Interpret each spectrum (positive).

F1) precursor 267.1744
strong (>30%): 225.1276 [C16H17O+ loss of C3H6] 267.1747 [C19H23O+ (precursor)]
medium (5-30%): 147.0444 155.0856 [C12H11+ loss of C7H12O] 181.1020 [C14H13+ loss of C5H10O] 197.1327 [C15H17+ loss of C4H6O] 207.1171 [C16H15+ loss of C3H8O] 224.1198 [C16H16O+•] 238.0989 249.1283 249.1640 [C19H21+ loss of H2O] 252.1147
weak (<5%): 161.0593 169.1014 171.0803 183.1168 192.0936 197.0969 209.1327 211.1117 221.1323 239.1431 252.0934 252.1515
Result: Composition C19H23O+; not identified further. It comes off at 19.4 min.

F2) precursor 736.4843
strong (>30%): 117.0546 [C5H9O3+]
medium (5-30%): 57.0697 [C4H9+] 59.0490 [C3H7O+] 87.0440 [C4H7O2+] 89.0595 [C4H9O2+] 121.0648 [C8H9O+] 147.0805 [C10H11O+] 161.0811 [C7H13O4+] 165.0909 [C10H13O2+] 233.1902 [C16H25O+] 277.2165 [C18H29O2+]
weak (<5%): 118.0580 133.0861 135.0804 149.0962 177.1270 234.1936 278.2200
Result: C37H70NO13+; most likely C37H66O13 as [M+NH4]+. No structure assigned. It comes off at 19.5 min.
Ranked candidates for C37H66O13 [M+NH4]+: CCCCCCCCc1ccc(OCCOCCOCCOCCOCCOCCOCCOCCOCCOCCOCC(=O)OC)cc1 (0.21) | COC(=O)COCCOCCOCCOCCOCCOCCOCCOCCOCCOCCOc1ccc(C(C)(C)CC(C)(C)C)cc1 (in silico) (0.07) | other (0.72)

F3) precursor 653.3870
strong (>30%): 155.0317 [C5H8NaO4+] 155.0680 [C6H12NaO3+] 183.0634 [C7H12NaO4+] 185.0792 [C7H14NaO4+] 199.0582 [C7H12NaO5+] 199.0941 [C8H16NaO4+] 227.0894 [C9H16NaO5+] 243.0849 [C9H16NaO6+] 243.1207 [C10H20NaO5+] 260.0880 271.1515 [C12H24NaO5+] 287.1486 [C14H23O6+] 315.1421 [C13H24NaO7+] 331.1394 [C15H23O8+] 375.1675 403.1934 [C17H32NaO9+] 419.1861
medium (5-30%): 111.0421 [C4H8NaO2+] 183.1002 [C8H16NaO3+] 216.0975 229.1050 [C9H18NaO5+] 271.1172 [C13H19O6+] 287.1145 359.1728 541.2824 581.3143
Result: C33H58NaO11+; most likely C33H58O11 as [M+Na]+. No structure assigned. Likely class: Benzene and substituted derivatives. Another ion of the same compound would help confirm this. It comes off at 19.6 min.

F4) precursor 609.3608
strong (>30%): 81.0701 [C6H9+] 111.0419 [C4H8NaO2+] 133.1013 [C10H13+] 145.1013 [C11H13+] 155.0321 [C5H8NaO4+] 155.0679 [C6H12NaO3+] 172.0349 183.0642 183.0999 [C8H16NaO3+] 199.0578 [C7H12NaO5+] 199.0949 [C8H16NaO4+] 227.0907 [C11H15O5+] 243.0842 [C9H16NaO6+] 243.2107 [C18H27+] 260.2392 271.1168 [C13H19O6+] 271.1530 359.1677 [C15H28NaO8+] 375.1675 497.2515 604.4468
Result: C31H54NaO10+; most likely C31H54O10 as [M+Na]+. No structure assigned. It comes off at 19.6 min.
Ranked candidates for C31H54O10 [M+Na]+: CCCCCCCCc1ccc(OCCOCCOCCOCCOCCOCCOCCOCC(=O)OC)cc1 (0.16) | COC(=O)COCCOCCOCCOCCOCCOCCOCCOc1ccc(C(C)(C)CC(C)(C)C)cc1 (in silico) (0.07) | other (0.77)

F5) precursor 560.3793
strong (>30%): 117.0547 [C5H9O3+]
medium (5-30%): 57.0698 [C4H9+] 59.0490 [C3H7O+] 87.0440 [C4H7O2+] 118.0580 121.0648 [C8H9O+] 147.0807 [C10H11O+] 161.0811 [C7H13O4+] 165.0912 [C10H13O2+] 233.1903 [C16H25O+] 234.1937 277.2166 [C18H29O2+]
weak (<5%): 89.0597 133.0861 135.0806 149.0963 278.2202
Result: C29H54NO9+; most likely C29H50O9 as [M+NH4]+. No structure assigned. Likely class: Benzene and substituted derivatives. It comes off at 19.7 min.
Ranked candidates for C29H50O9 [M+NH4]+: COC(=O)COCCOCCOCCOCCOCCOCCOc1ccc(C(C)(C)CC(C)(C)C)cc1 (in silico) (0.22) | CCCCCCCCc1ccc(OCCOCCOCCOCCOCCOCCOCC(=O)OC)cc1 (0.04) | other (0.74)

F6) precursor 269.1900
strong (>30%): 269.1906 [C19H25O+ (precursor)]
medium (5-30%): 95.0855 [C7H11+ loss of C12H14O] 175.1118 [C12H15O+ loss of C7H10] 213.1277 [C15H17O+ loss of C4H8] 227.1436 [C16H19O+ loss of C3H6]
weak (<5%): 81.0700 [C6H9+ loss of C13H16O] 97.1008 [C7H13+ loss of C12H12O] 109.1010 [C8H13+ loss of C11H12O] 125.0963 [C8H13O+ loss of C11H12] 143.1068 145.0649 [C10H9O+ loss of C9H16] 147.0805 [C10H11O+ loss of C9H14] 157.1018 [C12H13+ loss of C7H12O] 159.0807 [C11H11O+ loss of C8H14] 161.0961 [C11H13O+ loss of C8H12] 171.0808 [C12H11O+ loss of C7H14] 171.1174 [C13H15+ loss of C6H10O] 173.0962 [C12H13O+ loss of C7H12] 173.1328 [C13H17+ loss of C6H8O] 181.1013 [C14H13+ loss of C5H12O] 185.1326 [C14H17+ loss of C5H8O] 186.1856 187.1121 [C13H15O+ loss of C6H10] 189.1272 [C13H17O+ loss of C6H8] 195.1171 [C15H15+ loss of C4H10O] 199.1121 [C14H15O+ loss of C5H10] 209.1337 213.1649 223.1492 [C17H19+ loss of C2H6O] 226.1349 [C16H18O+•] 240.1521 241.1593 [C17H21O+ loss of C2H4] 241.1802 251.1802 [C19H23+ loss of H2O] 254.1093 254.1651
Result: Composition C19H25O+; not identified further. It comes off at 19.7 min.

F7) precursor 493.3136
strong (>30%): 335.2195 [C18H32NaO4+ loss of C8H14O3] 493.3140 [C26H46NaO7+ (precursor)]
medium (5-30%): 303.1933 [C17H28NaO3+ loss of C9H18O4] 336.2228 461.2877 [C25H42NaO6+ loss of CH4O]
weak (<5%): 375.2141 391.2821 419.2769
Result: C26H46NaO7+; most likely C26H46O7 as [M+Na]+. No structure assigned. It comes off at 19.7 min.

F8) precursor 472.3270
strong (>30%): 117.0547 [C5H9O3+]
medium (5-30%): 57.0698 [C4H9+] 59.0491 [C3H7O+] 121.0649 [C8H9O+] 147.0807 [C10H11O+] 161.0812 [C7H13O4+] 165.0912 [C10H13O2+] 233.1902 [C16H25O+] 277.2165 [C18H29O2+ loss of C7H17NO5]
weak (<5%): 87.0440 135.0807 [C9H11O+] 149.0966 197.1179 209.1178
Result: C25H46NO7+; most likely C25H42O7 as [M+NH4]+. No structure assigned. Likely class: Benzene and substituted derivatives. It comes off at 19.8 min.
Ranked candidates for C25H42O7 [M+NH4]+: COC(=O)COCCOCCOCCOCCOc1ccc(C(C)(C)CC(C)(C)C)cc1 (in silico) (0.21) | CCCCCCCCc1ccc(OCCOCCOCCOCCOCC(=O)OC)cc1 (0.04) | other (0.75)

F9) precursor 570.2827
strong (>30%): 88.0392 91.0543 [C7H7+] 98.9841 [H4O4P+] 106.0498 [C3H8NO3+] 131.0858 [C10H11+]
medium (5-30%): 60.0443 67.0543 79.0541 81.0697 89.0599 93.0700 [C7H9+] 95.0854 [C7H11+] 105.0698 [C8H9+] 107.0855 [C8H11+] 117.0701 [C9H9+] 119.0857 [C9H11+] 121.1014 [C9H13+] 129.0699 [C10H9+] 133.0866 133.1012 [C10H13+] 143.0866 [C11H11+] 145.1012 [C11H13+] 147.1179 155.0111 [C3H8O5P+] 157.1017 [C12H13+] 159.1179 161.0972 161.1332 [C12H17+] 169.1028 171.1175 [C13H15+] 173.0208 [C3H10O6P+] 173.1335 [C13H17+] 183.1175 [C14H15+] 185.1334 [C14H17+] 197.1334 [C15H17+] 385.2751
Result: Level 3: C28H44NO9P | [M+H]+ | LPS 22:6 or isomer. Belongs to lysophosphatidylserine. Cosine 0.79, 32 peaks. It comes off at 19.8 min.

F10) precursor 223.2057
strong (>30%): 223.2058 [C15H27O+ (precursor)]
medium (5-30%): 125.0961 [C8H13O+ loss of C7H14] 153.1275 [C10H17O+ loss of C5H10]
weak (<5%): 69.0334 [C4H5O+ loss of C11H22] 69.0697 [C5H9+ loss of C10H18O] 71.0855 81.0696 [C6H9+ loss of C9H18O] 83.0490 [C5H7O+ loss of C10H20] 83.0854 [C6H11+ loss of C9H16O] 85.1009 [C6H13+ loss of C9H14O] 93.0697 [C7H9+ loss of C8H18O] 95.0854 [C7H11+ loss of C8H16O] 97.0646 [C6H9O+ loss of C9H18] 97.1010 107.0854 [C8H11+ loss of C7H16O] 109.1011 [C8H13+ loss of C7H14O] 111.0804 [C7H11O+ loss of C8H16] 121.1012 [C9H13+ loss of C6H14O] 123.1167 135.1169 [C10H15+ loss of C5H12O] 149.1327 167.1433 [C11H19O+ loss of C4H8] 181.1009 181.1591 205.1947 217.0654
Result: C15H27O+; most likely C15H26O as [M+H]+. No structure assigned. It comes off at 19.8 min.
Ranked candidates for C15H26O [M+H]+: 3-heptyl-5,5-dimethylcyclohex-2-en-1-one, CCCCCCCC1=CC(=O)CC(C)(C)C1 (0.43) | other (0.57)

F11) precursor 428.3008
strong (>30%): 117.0545 [C5H9O3+]
medium (5-30%): 57.0697 [C4H9+] 59.0489 [C3H7O+] 87.0439 [C4H7O2+] 121.0647 [C8H9O+] 165.0911 [C10H13O2+] 233.1900 [C16H25O+ loss of C7H17NO5] 277.2163 [C18H29O2+ loss of C5H13NO4]
weak (<5%): 135.0804 [C9H11O+] 147.0805 153.0909 161.0804
Result: Composition C23H42NO6+; not identified further. Likely class: Benzene and substituted derivatives. It comes off at 19.9 min.

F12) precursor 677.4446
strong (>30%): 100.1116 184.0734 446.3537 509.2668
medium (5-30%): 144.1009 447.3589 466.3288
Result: Not annotated. It comes off at 19.9 min.

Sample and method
Source given for the study: environmental samples
Acquired on: Q Exactive
Preparation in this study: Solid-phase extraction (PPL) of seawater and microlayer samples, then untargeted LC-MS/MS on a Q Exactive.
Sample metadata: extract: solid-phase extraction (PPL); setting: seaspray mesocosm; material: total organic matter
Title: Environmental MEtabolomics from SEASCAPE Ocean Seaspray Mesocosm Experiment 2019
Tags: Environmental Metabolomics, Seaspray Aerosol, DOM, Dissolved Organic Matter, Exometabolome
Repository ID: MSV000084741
